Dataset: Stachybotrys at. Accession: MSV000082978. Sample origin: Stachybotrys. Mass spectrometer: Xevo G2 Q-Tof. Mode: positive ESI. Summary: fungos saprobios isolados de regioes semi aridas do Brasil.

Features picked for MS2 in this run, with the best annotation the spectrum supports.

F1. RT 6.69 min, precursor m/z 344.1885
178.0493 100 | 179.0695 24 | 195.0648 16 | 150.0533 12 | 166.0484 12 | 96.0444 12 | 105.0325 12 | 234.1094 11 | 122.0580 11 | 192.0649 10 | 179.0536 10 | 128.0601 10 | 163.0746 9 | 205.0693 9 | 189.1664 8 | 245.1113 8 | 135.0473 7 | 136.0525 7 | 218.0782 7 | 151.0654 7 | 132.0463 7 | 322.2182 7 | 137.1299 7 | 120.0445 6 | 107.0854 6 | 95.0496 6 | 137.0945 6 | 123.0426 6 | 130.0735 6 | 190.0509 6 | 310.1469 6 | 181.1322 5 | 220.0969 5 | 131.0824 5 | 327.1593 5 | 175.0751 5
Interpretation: Ion formula C20H26NO4+; adduct and structure open.

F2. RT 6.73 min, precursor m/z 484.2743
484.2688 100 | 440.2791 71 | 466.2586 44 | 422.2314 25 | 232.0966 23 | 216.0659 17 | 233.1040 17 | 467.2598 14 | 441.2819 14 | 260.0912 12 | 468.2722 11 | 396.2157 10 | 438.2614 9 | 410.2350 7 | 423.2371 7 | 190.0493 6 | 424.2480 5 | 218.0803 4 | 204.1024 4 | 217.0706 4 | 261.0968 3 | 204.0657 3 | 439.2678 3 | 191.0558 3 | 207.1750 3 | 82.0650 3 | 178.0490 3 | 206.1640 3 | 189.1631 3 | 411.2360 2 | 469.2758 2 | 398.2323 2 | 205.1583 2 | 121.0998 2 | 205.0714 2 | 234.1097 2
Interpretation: C28H38NO6+; most likely C28H37NO6 as [M+H]+. No structure assigned.

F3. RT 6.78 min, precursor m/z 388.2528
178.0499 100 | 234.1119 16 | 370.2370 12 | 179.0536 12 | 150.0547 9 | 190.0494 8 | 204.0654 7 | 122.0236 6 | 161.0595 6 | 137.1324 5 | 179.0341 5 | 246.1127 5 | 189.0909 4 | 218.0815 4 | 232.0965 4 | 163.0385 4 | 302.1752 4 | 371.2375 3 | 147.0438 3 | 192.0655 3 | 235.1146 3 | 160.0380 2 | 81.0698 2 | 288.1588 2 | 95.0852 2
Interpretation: C23H34NO4+; most likely C23H33NO4 as [M+H]+. No structure assigned. Likely class: Prenol lipids.

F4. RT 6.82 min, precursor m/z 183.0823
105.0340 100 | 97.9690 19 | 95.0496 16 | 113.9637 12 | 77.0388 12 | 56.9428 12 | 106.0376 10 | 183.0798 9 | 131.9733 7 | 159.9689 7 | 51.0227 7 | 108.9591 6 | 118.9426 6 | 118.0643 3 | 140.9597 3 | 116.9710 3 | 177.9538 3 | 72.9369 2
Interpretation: [M+H]+ of C13H10O: Benzophenone, O=C(c1ccccc1)c1ccccc1. Likely class: Benzene and substituted derivatives.
Structure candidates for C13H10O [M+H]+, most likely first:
- 91% Benzophenone, O=C(c1ccccc1)c1ccccc1
- 9% other

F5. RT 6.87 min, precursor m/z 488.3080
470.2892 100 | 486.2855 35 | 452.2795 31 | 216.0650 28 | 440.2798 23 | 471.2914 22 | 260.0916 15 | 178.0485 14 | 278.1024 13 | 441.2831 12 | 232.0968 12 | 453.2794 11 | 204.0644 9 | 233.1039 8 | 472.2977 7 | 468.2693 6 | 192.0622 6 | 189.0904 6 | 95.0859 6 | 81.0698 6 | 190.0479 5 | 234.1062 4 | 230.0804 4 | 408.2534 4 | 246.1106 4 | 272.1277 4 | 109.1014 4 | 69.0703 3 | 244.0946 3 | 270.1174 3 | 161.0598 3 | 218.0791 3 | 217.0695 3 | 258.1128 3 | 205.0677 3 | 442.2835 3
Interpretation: C28H42NO6+; most likely C28H41NO6 as [M+H]+. No structure assigned.

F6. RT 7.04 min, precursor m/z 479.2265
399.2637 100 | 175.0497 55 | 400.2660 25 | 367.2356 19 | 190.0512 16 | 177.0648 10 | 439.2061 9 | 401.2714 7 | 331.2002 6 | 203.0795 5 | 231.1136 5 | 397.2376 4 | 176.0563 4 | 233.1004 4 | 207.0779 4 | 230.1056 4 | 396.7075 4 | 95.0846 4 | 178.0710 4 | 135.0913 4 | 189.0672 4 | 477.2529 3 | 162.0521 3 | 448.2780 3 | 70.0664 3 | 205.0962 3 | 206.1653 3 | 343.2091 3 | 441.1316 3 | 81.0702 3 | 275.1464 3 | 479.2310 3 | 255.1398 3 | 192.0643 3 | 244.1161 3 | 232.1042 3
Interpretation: No confident match or formula.

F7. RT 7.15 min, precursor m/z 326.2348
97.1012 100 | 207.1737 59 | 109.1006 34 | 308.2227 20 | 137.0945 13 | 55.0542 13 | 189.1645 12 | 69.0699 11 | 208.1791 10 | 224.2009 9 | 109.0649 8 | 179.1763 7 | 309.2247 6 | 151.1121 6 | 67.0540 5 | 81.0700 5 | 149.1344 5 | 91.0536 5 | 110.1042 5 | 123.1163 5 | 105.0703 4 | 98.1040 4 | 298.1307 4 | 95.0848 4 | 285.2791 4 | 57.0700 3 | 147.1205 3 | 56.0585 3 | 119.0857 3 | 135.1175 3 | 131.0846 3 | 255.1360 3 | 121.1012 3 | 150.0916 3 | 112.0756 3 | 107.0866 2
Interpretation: Ion formula C18H32NO4+; adduct and structure open.

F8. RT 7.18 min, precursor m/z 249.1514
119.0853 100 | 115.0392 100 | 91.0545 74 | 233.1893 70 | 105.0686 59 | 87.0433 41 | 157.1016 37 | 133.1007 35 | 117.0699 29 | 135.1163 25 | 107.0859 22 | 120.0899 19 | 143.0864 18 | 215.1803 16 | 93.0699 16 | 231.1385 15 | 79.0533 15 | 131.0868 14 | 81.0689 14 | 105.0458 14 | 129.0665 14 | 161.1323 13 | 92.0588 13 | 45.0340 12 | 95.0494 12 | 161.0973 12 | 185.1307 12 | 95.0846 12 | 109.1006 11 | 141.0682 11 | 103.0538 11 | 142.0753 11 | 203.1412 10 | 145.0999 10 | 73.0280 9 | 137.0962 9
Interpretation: Ion formula C15H21O3+; adduct and structure open. Possibly formed in the source.

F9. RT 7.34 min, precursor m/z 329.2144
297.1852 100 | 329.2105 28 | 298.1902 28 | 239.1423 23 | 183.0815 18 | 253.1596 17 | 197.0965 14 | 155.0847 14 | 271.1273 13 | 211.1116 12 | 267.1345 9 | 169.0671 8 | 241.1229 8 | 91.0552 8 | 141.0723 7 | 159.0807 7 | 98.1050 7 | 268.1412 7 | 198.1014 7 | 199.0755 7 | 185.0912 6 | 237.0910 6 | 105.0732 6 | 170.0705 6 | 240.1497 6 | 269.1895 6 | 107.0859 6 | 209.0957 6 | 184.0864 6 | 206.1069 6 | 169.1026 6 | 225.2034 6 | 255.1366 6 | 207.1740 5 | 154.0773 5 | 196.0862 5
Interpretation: Ion formula C21H29O3+; adduct and structure open.

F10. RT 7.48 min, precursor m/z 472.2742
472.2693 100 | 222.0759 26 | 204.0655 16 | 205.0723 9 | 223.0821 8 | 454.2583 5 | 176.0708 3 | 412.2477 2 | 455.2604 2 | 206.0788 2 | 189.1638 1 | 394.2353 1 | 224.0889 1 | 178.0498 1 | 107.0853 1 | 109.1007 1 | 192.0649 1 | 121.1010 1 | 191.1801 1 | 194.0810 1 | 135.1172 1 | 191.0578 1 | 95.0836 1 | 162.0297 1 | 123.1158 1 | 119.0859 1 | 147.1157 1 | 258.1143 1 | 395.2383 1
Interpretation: C27H38NO6+; most likely C27H37NO6 as [M+H]+. No structure assigned.

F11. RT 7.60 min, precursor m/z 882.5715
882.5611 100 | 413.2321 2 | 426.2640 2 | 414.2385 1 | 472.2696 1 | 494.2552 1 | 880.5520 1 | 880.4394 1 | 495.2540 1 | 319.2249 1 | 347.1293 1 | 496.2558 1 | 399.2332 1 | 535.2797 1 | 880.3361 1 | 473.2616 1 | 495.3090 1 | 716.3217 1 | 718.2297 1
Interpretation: Unknown.

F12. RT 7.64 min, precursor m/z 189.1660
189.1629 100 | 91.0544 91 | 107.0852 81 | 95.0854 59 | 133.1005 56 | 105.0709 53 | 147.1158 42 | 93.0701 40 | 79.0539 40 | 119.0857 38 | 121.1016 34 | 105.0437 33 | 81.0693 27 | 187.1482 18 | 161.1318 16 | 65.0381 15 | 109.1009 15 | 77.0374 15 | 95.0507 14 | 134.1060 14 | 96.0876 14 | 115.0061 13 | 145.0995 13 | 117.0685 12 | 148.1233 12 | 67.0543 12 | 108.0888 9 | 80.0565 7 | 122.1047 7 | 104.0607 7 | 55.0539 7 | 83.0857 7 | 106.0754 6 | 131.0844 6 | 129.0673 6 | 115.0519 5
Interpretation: Ion formula C14H21+; adduct and structure open.

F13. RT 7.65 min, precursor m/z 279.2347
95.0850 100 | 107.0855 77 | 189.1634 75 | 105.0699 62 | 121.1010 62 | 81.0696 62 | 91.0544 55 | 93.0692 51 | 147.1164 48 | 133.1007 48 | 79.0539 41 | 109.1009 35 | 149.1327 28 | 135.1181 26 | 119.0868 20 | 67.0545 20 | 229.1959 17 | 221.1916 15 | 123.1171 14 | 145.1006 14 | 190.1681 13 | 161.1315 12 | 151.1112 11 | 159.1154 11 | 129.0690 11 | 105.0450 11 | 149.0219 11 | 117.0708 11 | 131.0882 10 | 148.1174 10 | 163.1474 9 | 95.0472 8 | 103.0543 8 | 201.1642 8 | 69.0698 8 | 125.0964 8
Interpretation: Ion formula C18H31O2+; adduct and structure open.

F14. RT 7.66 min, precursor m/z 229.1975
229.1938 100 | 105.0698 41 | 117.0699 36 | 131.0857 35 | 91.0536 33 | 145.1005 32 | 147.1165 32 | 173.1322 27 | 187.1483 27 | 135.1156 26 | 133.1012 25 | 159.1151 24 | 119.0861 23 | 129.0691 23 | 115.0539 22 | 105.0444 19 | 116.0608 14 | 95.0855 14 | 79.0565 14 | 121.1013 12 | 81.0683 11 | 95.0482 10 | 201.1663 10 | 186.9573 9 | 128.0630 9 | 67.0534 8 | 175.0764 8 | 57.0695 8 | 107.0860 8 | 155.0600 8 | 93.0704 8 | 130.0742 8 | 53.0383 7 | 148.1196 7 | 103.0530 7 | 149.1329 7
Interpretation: Ion formula C17H25+; adduct and structure open.

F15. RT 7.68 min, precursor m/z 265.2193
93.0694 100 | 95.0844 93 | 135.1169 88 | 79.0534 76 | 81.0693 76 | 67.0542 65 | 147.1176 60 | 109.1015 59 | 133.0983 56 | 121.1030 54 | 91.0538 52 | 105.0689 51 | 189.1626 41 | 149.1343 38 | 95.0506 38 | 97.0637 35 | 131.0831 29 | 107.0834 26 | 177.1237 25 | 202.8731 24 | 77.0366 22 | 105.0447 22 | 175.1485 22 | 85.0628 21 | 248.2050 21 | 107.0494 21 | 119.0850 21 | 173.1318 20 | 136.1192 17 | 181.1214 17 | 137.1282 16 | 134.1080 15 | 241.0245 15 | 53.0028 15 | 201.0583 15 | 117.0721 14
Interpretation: Ion formula C17H29O2+; adduct and structure open.

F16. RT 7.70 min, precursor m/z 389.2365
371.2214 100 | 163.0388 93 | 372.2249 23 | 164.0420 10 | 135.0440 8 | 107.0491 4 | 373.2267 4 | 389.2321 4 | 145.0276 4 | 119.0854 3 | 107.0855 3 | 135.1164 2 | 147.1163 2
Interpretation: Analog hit: Ustusoic acid A | CC=CC=CC=CC(=O)OC1C=C(CO)C(O)(C(=O)O)C2(C)CCCC(C)(C)C12 | [M+H]+ | delta -15.9949 | -O. Likely C23H32O5, observed as [M+H]+. Probably one oxygen fewer (a deoxy form); the site is not known.

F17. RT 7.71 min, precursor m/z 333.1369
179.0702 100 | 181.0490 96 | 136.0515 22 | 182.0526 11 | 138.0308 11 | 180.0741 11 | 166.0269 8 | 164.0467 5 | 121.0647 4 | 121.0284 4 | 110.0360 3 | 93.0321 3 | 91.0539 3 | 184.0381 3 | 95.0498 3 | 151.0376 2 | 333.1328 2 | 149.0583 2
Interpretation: C18H21O6+; most likely C18H20O6 as [M+H]+. No structure assigned. Likely class: Benzene and substituted derivatives.

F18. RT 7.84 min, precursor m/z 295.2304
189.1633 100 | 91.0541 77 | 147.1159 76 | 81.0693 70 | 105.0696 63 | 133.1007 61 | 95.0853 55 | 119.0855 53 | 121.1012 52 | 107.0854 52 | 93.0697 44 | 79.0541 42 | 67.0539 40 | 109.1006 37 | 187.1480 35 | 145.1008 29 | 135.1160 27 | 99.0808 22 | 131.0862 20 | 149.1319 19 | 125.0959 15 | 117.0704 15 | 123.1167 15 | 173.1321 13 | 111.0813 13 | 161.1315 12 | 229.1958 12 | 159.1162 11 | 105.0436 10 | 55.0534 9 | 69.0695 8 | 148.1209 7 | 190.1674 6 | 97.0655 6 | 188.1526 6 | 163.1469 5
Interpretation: Ion formula C18H31O3+; adduct and structure open.
